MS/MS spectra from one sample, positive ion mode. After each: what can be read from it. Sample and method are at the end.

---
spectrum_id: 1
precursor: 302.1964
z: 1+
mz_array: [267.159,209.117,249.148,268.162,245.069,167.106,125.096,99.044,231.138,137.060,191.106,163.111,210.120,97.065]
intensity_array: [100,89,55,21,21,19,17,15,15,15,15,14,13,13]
ann: ["C15H23O4+ (loss of H2O + NH3)","C12H17O3+ (loss of C3H11NO2)","C15H21O3+ (loss of 2 H2O + NH3)",null,null,"C10H15O2+","C8H13O+","C5H7O2+","C15H19O2+ (loss of H9NO3)","C8H9O2+","C12H15O2+","C11H15O+",null,"C6H9O+"]
ID: Likely formula C15H24O5 ([M+NH4]+, ion C15H28NO5+). It comes off at 168 s.

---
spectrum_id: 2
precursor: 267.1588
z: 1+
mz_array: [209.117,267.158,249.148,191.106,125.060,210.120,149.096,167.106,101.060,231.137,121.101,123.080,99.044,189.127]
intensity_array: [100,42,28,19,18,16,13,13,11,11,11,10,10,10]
ann: ["C12H17O3+ (loss of C3H6O)","C15H23O4+ (precursor)","C15H21O3+ (loss of H2O)","C12H15O2+ (loss of C3H8O2)","C7H9O2+",null,"C10H13O+","C10H15O2+","C5H9O2+","C15H19O2+ (loss of 2 H2O)","C9H13+","C8H11O+","C5H7O2+","C13H17O+ (loss of C2H6O3)"]
ID: The ion is C15H23O4+. It comes off at 164 s.

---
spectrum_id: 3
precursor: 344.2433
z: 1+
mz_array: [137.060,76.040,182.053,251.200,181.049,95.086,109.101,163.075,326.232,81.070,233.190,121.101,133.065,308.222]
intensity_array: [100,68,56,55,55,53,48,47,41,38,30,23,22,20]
ann: ["C8H9O2+","C2H6NO2+",null,"C16H27O2+ (loss of C2H7NO3)","C9H9O4+","C7H11+","C8H13+","C10H11O2+","C18H32NO4+ (loss of H2O)","C6H9+","C16H25O+","C9H13+","C9H9O+","C18H30NO3+ (loss of 2 H2O)"]
ID: Likely formula C18H33NO5 ([M+H]+, ion C18H34NO5+). Class: Carboxylic acids and derivatives. It comes off at 172 s.
Structure candidates for C18H33NO5 [M+H]+, most likely first: 13% O=C(O)CNC(=O)CCCCCCCCC(=O)CCCCCCO (in silico) | 87% not listed

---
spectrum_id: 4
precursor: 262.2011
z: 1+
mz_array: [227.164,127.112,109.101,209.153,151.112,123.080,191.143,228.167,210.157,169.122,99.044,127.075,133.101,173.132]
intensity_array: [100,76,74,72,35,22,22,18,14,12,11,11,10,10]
ann: ["C13H23O3+ (loss of H2O + NH3)","C8H15O+","C8H13+","C13H21O2+ (loss of 2 H2O + NH3)","C10H15O+","C8H11O+","C13H19O+ (loss of H9NO3)",null,null,"C10H17O2+ (loss of C3H11NO2)","C5H7O2+","C7H11O2+","C10H13+","C13H17+ (loss of H11NO4)"]
ID: Likely formula C13H24O4 ([M+NH4]+, ion C13H28NO4+). It comes off at 152 s.
Structure candidates for C13H24O4 [M+NH4]+, most likely first: 11% CC(=O)CCC(O)C1(C)CCC(C(C)(C)O)O1 | 89% not listed

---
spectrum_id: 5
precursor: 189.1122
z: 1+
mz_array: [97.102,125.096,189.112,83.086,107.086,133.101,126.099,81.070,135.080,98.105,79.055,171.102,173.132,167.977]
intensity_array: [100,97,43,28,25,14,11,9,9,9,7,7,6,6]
ann: ["C7H13+ (loss of C2H4O4)","C8H13O+ (loss of CH2O2 + H2O)","C9H17O4+ (precursor)","C6H11+","C8H11+ (loss of CH6O4)",null,null,"C6H9+","C9H11O+ (loss of 3 H2O)",null,"C6H7+","C9H15O3+ (loss of H2O)",null,null]
ID: Likely formula C9H16O4 ([M+H]+, ion C9H17O4+). Class: Fatty Acyls. It comes off at 169 s.
Structure candidates for C9H16O4 [M+H]+, most likely first: 49% Azelaic acid, O=C(O)CCCCCCCC(=O)O | 3% 3-ethylheptanedioic acid, CCC(CCCC(=O)O)CC(=O)O | 3% 3,4-dimethylheptanedioic acid, CC(CCC(=O)O)C(C)CC(=O)O | 45% not listed

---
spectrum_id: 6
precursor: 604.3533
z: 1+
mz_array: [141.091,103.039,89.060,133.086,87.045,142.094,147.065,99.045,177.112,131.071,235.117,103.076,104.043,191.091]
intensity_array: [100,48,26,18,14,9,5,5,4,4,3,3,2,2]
ann: ["C8H13O2+","C4H7O3+","C4H9O2+","C6H13O3+","C4H7O2+",null,"C6H11O4+","C5H7O2+","C8H17O4+",null,null,null,null,null]
ID: Likely formula C26H50O14 ([M+NH4]+, ion C26H54NO14+). It comes off at 184 s.

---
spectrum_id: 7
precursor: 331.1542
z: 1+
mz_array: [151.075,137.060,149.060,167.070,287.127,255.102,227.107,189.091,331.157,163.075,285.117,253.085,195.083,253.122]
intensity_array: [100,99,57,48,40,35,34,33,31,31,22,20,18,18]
ann: ["C9H11O2+","C8H9O2+","C9H9O2+","C9H11O3+","C17H19O4+ (loss of C2H4O)","C16H15O3+ (loss of C3H8O2)","C15H15O2+","C12H13O2+","C19H23O5+ (precursor)","C10H11O2+",null,"C16H13O3+ (loss of C3H10O2)",null,"C17H17O2+ (loss of C2H6O3)"]
ID: The ion is C19H23O5+. It comes off at 184 s.

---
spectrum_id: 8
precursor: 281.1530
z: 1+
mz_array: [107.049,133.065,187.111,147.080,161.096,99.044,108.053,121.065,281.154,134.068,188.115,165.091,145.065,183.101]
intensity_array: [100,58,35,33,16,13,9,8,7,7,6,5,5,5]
ann: ["C7H7O+","C9H9O+","C13H15O+ (loss of C6H6O)","C10H11O+","C11H13O+","C5H7O2+",null,"C8H9O+","C19H21O2+ (precursor)",null,null,"C10H13O2+","C10H9O+",null]
ID: The ion is C19H21O2+. It comes off at 169 s.

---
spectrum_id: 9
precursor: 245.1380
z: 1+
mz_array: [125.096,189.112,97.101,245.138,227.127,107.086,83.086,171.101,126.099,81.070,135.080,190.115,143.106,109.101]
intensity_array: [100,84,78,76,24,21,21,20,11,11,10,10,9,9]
ann: ["C8H13O+","C9H17O4+ (loss of C3H4O)","C7H13+","C12H21O5+ (precursor)","C12H19O4+ (loss of H2O)","C8H11+","C6H11+","C9H15O3+ (loss of C3H6O2)",null,"C6H9+","C9H11O+",null,"C8H15O2+","C8H13+"]
ID: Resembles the [M+H]+ spectrum of Azelaic acid (O=C(O)CCCCCCCC(=O)O, m/z 189.1121); the precursor differs by +C3H4O. That gives C12H20O5 ([M+H]+). Treat the relationship as a lead only. It comes off at 153 s.

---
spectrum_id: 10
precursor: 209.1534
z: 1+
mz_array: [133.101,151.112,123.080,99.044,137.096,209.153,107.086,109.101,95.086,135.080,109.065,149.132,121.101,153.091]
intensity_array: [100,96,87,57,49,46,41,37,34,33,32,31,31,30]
ann: ["C10H13+ (loss of C3H8O2)","C10H15O+ (loss of C3H6O)","C8H11O+ (loss of C5H10O)","C5H7O2+","C9H13O+ (loss of C4H8O)","C13H21O2+ (precursor)","C8H11+","C8H13+","C7H11+","C9H11O+ (loss of C4H10O)","C7H9O+","C11H17+ (loss of C2H4O2)","C9H13+ (loss of C4H8O2)","C9H13O2+ (loss of C4H8)"]
ID: The ion is C13H21O2+. Possibly an in-source product of scan 4. It comes off at 150 s.

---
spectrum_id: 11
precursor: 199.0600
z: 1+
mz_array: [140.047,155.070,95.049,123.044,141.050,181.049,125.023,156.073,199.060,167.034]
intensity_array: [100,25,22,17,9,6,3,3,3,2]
ann: ["C7H8O3+•","C8H11O3+ (loss of CO2)","C6H7O+","C7H7O2+ (loss of C2H4O3)",null,"C9H9O4+ (loss of H2O)","C6H5O3+ (loss of C3H6O2)",null,"C9H11O5+ (precursor)","C8H7O4+ (loss of CH4O)"]
ID: Syringic acid, C9H10O5, [M+H]+, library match (level 2). SMILES COc1cc(C(=O)O)cc(OC)c1O. Compound class: Benzenoids / Benzene and substituted derivatives. It comes off at 153 s.

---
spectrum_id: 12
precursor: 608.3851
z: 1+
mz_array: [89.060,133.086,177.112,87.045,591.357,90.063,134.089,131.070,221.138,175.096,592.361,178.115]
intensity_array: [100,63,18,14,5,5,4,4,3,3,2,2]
ann: ["C4H9O2+ (*CCOCCO)","C6H13O3+ (*CCOCCOCCO)","C8H17O4+ (*CCOCCOCCOCCO)","C4H7O2+",null,null,null,null,"C10H21O5+ (*CCOCCOCCOCCOCCO)",null,null,null]
ID: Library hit: HO-PEG13-OH; C26H54O14; [M+NH4]+; OCCOCCOCCOCCOCCOCCOCCOCCOCCOCCOCCOCCOCCO. It comes off at 148 s.

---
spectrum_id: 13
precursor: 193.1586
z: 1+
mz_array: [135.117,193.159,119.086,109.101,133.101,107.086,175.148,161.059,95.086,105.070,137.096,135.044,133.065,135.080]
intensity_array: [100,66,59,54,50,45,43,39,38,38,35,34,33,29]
ann: ["C10H15+ (loss of C3H6O)","C13H21O+ (precursor)","C9H11+ (loss of C4H10O)","C8H13+ (loss of C5H8O)","C10H13+ (loss of C3H8O)","C8H11+ (loss of C5H10O)","C13H19+ (loss of H2O)",null,"C7H11+ (loss of C6H10O)","C8H9+ (loss of C5H12O)","C9H13O+ (loss of C4H8)",null,null,"C9H11O+ (loss of C4H10)"]
ID: The ion is C13H21O+. It comes off at 165 s.

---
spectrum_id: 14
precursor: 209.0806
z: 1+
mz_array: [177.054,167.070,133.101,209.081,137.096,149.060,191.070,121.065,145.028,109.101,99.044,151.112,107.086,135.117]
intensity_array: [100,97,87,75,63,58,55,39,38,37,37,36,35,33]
ann: ["C10H9O3+ (loss of CH4O)","C9H11O3+ (loss of C2H2O)",null,"C11H13O4+ (precursor)","C9H13O+ (loss of C2O3)","C9H9O2+ (loss of C2H4O2)","C11H11O3+ (loss of H2O)","C8H9O+ (loss of C3H4O3)","C9H5O2+ (loss of C2H8O2)","C8H13+ (loss of C3O4)","C5H7O2+",null,"C8H11+",null]
ID: The ion is C11H13O4+. It comes off at 162 s.

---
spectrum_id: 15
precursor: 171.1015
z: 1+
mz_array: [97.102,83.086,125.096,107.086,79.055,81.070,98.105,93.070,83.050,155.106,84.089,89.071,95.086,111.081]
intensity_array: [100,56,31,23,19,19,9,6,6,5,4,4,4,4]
ann: ["C7H13+ (loss of C2H2O3)","C6H11+ (loss of C3H4O3)","C8H13O+ (loss of CH2O2)","C8H11+ (loss of CH2O2 + H2O)","C6H7+ (loss of C3H8O3)","C6H9+ (loss of C3H6O3)",null,"C7H9+ (loss of C2H6O3)","C5H7O+ (loss of C4H8O2)",null,null,null,null,null]
ID: The ion is C9H15O3+. It comes off at 167 s.

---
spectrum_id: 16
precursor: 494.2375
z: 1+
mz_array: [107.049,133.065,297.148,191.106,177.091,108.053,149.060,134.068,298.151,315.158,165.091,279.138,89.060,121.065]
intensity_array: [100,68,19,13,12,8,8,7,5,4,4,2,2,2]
ann: ["C7H7O+","C9H9O+","C19H21O3+","C12H15O2+","C11H13O2+",null,"C9H9O2+",null,null,"C19H23O4+","C10H13O2+",null,null,"C8H9O+"]
ID: [M+NH4]+ of 1,7-bis(4-hydroxyphenyl)-5-[(2R,3R,4S,5S,6R)-3,4,5-trihydroxy-6-(hydroxymethyl)oxan-2-yl]oxyheptan-3-one (C25H32O9); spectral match. c1(O)ccc(CCC(CC(=O)CCc2ccc(O)cc2)OC2OC(CO)C(O)C(O)C2O)cc1 Isomers are not excluded. Belongs to Phenylpropanoids and polyketides > Diarylheptanoids. It comes off at 174 s.

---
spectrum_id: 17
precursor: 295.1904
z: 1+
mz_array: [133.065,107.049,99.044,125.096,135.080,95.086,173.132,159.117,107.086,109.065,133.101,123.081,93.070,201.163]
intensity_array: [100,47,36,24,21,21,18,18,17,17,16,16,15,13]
ann: ["C9H9O+","C7H7O+","C5H7O2+","C8H13O+","C9H11O+","C7H11+","C13H17+","C12H15+","C8H11+","C7H9O+","C10H13+","C8H11O+","C7H9+","C15H21+ (loss of C2H6O4)"]
ID: Likely formula C17H26O4 ([M+H]+, ion C17H27O4+). It comes off at 170 s.

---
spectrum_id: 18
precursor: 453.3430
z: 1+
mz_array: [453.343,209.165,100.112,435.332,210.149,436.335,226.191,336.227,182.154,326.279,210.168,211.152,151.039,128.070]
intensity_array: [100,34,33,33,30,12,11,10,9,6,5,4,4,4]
ann: ["C24H45N4O4+ (precursor)","C12H21N2O+","C6H14N+","C24H43N4O3+ (loss of H2O)","C12H20NO2+",null,"C12H24N3O+","C18H30N3O3+","C11H20NO+","C18H36N3O2+",null,null,"C8H7O3+","C6H10NO2+"]
ID: The ion is C24H45N4O4+. Class: Lactams. It comes off at 150 s.

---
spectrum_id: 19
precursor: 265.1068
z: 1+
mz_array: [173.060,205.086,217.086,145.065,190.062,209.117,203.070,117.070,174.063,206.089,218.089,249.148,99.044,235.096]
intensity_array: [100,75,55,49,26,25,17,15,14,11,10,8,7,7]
ann: ["C11H9O2+ (loss of C3H8O3)","C12H13O3+ (loss of C2H4O2)","C13H13O3+ (loss of CH4O2)","C10H9O+","C11H10O3+•","C12H17O3+ (loss of C2O2)","C12H11O3+ (loss of C2H6O2)","C9H9+",null,null,null,null,"C5H7O2+","C13H15O4+ (loss of CH2O)"]
ID: The ion is C14H17O5+. It comes off at 161 s.
Structure candidates for C14H16O5 [M+H]+, most likely first: 13% COC(=O)C=CC=Cc1cc(OC)c(O)c(OC)c1 | 87% not listed

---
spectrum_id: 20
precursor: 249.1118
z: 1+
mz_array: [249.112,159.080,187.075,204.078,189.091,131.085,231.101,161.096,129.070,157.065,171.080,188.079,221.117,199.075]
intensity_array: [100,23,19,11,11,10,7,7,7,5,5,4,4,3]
ann: ["C14H17O4+ (precursor)","C11H11O+ (loss of C3H6O3)","C12H11O2+ (loss of C2H6O2)","C12H12O3+•","C12H13O2+ (loss of C2H4O2)","C10H11+","C14H15O3+ (loss of H2O)","C11H13O+ (loss of C3H4O3)","C10H9+","C11H9O+ (loss of C3H8O3)","C12H11O+ (loss of C2H6O3)",null,"C13H17O3+ (loss of CO)","C13H11O2+ (loss of CH6O2)"]
ID: The ion is C14H17O4+. It comes off at 151 s.

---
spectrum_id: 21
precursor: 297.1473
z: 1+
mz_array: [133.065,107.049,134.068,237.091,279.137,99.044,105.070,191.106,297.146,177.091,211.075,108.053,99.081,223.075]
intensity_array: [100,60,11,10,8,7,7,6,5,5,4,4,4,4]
ann: ["C9H9O+","C7H7O+",null,"C16H13O2+ (loss of C3H8O)","C19H19O2+ (loss of H2O)","C5H7O2+","C8H9+","C12H15O2+","C19H21O3+ (precursor)","C11H13O2+","C14H11O2+ (loss of C5H10O)",null,"C6H11O+",null]
ID: The ion is C19H21O3+. Co-elutes with scan 16, which gives this ion as a fragment: possibly formed in the source. It comes off at 172 s.

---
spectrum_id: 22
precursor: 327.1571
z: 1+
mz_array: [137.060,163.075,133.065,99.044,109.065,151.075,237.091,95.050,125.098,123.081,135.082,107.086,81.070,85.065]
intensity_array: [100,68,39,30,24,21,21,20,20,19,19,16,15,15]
ann: ["C8H9O2+","C10H11O2+","C9H9O+","C5H7O2+","C7H9O+","C9H11O2+","C16H13O2+ (loss of C4H10O2)","C6H7O+",null,"C8H11O+",null,"C8H11+","C6H9+","C5H9O+"]
ID: The ion is C20H23O4+. It comes off at 162 s.
Structure candidates for C20H26O6 [M+H-2H2O]+, most likely first: 30% Secoisolariciresinol, COc1cc(CC(CO)C(CO)Cc2ccc(O)c(OC)c2)ccc1O | 70% not listed

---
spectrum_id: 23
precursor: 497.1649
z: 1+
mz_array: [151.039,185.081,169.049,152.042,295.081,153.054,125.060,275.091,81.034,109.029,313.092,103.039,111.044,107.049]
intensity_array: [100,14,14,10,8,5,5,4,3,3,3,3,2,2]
ann: ["C8H7O3+","C9H13O4+","C8H9O4+",null,"C14H15O7+","C8H9O3+","C7H9O2+",null,null,null,null,null,null,null]
ID: The ion is C23H29O12+. Class: Tannins. It comes off at 178 s.

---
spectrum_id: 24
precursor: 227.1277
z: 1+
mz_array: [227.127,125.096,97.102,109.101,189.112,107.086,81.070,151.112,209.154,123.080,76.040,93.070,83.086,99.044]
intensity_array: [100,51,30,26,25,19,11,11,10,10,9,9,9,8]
ann: ["C12H19O4+ (precursor)","C8H13O+","C7H13+","C8H13+","C9H17O4+ (loss of C3H2)","C8H11+","C6H9+","C10H15O+ (loss of C2H4O3)",null,"C8H11O+",null,"C7H9+","C6H11+","C5H7O2+"]
ID: The ion is C12H19O4+. It comes off at 159 s.

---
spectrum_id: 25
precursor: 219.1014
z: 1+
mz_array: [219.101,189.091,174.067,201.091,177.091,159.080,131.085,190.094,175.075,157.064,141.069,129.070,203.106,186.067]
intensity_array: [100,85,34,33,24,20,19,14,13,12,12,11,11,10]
ann: ["C13H15O3+ (precursor)","C12H13O2+ (loss of CH2O)","C11H10O2+•","C13H13O2+ (loss of H2O)","C11H13O2+ (loss of C2H2O)","C11H11O+ (loss of C2H4O2)","C10H11+ (loss of C3H4O3)",null,"C11H11O2+ (loss of C2H4O)","C11H9O+ (loss of C2H6O2)","C11H9+ (loss of C2H6O3)","C10H9+ (loss of C3H6O3)",null,"C12H10O2+•"]
ID: The ion is C13H15O3+. It comes off at 155 s.

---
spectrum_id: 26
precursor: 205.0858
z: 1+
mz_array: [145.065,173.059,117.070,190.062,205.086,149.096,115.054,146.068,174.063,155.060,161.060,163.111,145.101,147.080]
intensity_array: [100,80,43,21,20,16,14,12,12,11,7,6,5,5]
ann: ["C10H9O+ (loss of C2H4O2)","C11H9O2+ (loss of CH4O)","C9H9+ (loss of C3H4O3)","C11H10O3+•","C12H13O3+ (precursor)",null,"C9H7+ (loss of C3H6O3)",null,null,null,"C10H9O2+ (loss of C2H4O)",null,null,"C10H11O+ (loss of C2H2O2)"]
ID: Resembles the [M+H-H2O]+ spectrum of Sinapyl alcohol (COc1cc(C=CCO)cc(OC)c1O, m/z 193.0859); the precursor differs by +C. That gives C12H13O3+. The scaffold is a hypothesis. It comes off at 161 s.

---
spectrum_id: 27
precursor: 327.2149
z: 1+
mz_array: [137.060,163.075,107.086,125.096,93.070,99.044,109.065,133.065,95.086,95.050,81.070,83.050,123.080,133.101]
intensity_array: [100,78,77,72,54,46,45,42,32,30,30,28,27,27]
ann: ["C8H9O2+","C10H11O2+","C8H11+","C8H13O+","C7H9+","C5H7O2+","C7H9O+","C9H9O+","C7H11+","C6H7O+","C6H9+","C5H7O+","C8H11O+","C10H13+"]
ID: Likely formula C18H30O5 ([M+H]+, ion C18H31O5+). It comes off at 179 s.

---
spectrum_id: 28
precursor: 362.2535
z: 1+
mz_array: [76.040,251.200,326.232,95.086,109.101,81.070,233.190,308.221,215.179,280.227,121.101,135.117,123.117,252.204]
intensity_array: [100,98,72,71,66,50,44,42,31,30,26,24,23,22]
ann: ["C2H6NO2+","C16H27O2+","C18H32NO4+ (loss of 2 H2O)","C7H11+","C8H13+","C6H9+","C16H25O+","C18H30NO3+ (loss of 3 H2O)","C16H23+","C17H30NO2+ (loss of CH6O4)","C9H13+","C10H15+","C9H15+",null]
ID: Likely formula C18H35NO6 ([M+H]+, ion C18H36NO6+). Class: Carboxylic acids and derivatives. It comes off at 174 s.
Structure candidates for C18H35NO6 [M+H]+, most likely first: 16% O=C(O)CNC(=O)CCCCCCCC(O)C(O)CCCCCCO (in silico) | 84% not listed

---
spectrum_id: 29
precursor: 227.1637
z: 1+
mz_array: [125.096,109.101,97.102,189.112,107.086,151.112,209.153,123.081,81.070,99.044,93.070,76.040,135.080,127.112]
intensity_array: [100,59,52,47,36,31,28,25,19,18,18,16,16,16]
ann: ["C8H13O+","C8H13+","C7H13+",null,"C8H11+","C10H15O+ (loss of C3H8O2)","C13H21O2+ (loss of H2O)","C8H11O+","C6H9+","C5H7O2+","C7H9+",null,null,"C8H15O+"]
ID: The ion is C13H23O3+. It comes off at 159 s.

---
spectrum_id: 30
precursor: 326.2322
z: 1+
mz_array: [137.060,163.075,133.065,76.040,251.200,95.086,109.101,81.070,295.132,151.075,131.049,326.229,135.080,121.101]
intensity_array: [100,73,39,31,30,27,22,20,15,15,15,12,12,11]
ann: ["C8H9O2+","C10H11O2+","C9H9O+",null,"C16H27O2+ (loss of C2H5NO2)","C7H11+","C8H13+","C6H9+",null,"C9H11O2+","C9H7O+","C18H32NO4+ (precursor)","C9H11O+","C9H13+"]
ID: The ion is C18H32NO4+. Class: Phenols. It comes off at 174 s.

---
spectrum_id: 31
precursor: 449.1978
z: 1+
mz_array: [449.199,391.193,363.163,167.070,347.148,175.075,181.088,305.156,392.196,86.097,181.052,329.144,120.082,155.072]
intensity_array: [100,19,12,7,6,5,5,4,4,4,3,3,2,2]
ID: Unknown. It comes off at 145 s.

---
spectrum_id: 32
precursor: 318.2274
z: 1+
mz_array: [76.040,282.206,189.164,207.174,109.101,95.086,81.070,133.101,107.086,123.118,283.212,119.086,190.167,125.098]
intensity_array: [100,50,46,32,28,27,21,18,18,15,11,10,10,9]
ann: ["C2H6NO2+","C16H28NO3+ (loss of 2 H2O)","C14H21+","C14H23O+","C8H13+","C7H11+","C6H9+","C10H13+","C8H11+",null,null,"C9H11+",null,null]
ID: Likely formula C16H31NO5 ([M+H]+, ion C16H32NO5+). Class: Carboxylic acids and derivatives. It comes off at 177 s.

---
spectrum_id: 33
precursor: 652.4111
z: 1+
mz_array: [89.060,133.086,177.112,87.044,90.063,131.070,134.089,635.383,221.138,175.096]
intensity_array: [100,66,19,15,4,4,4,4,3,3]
ann: ["C4H9O2+","C6H13O3+","C8H17O4+","C4H7O2+",null,"C6H11O3+",null,null,"C10H21O5+","C8H15O4+"]
ID: C28H58O15, [M+NH4]+: HO-PEG14-OH or an isomer (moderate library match). O(CCOCCOCCOCCO)CCOCCOCCOCCOCCOCCOCCOCCOCCOCCO. It comes off at 154 s.

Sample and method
Listed for the study as a whole: Homo sapiens, environmental samples
Acquired on: Orbitrap (Q-Exactive)
Study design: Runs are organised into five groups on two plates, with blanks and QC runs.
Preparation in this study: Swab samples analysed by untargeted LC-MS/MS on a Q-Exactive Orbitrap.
This injection: material: swab
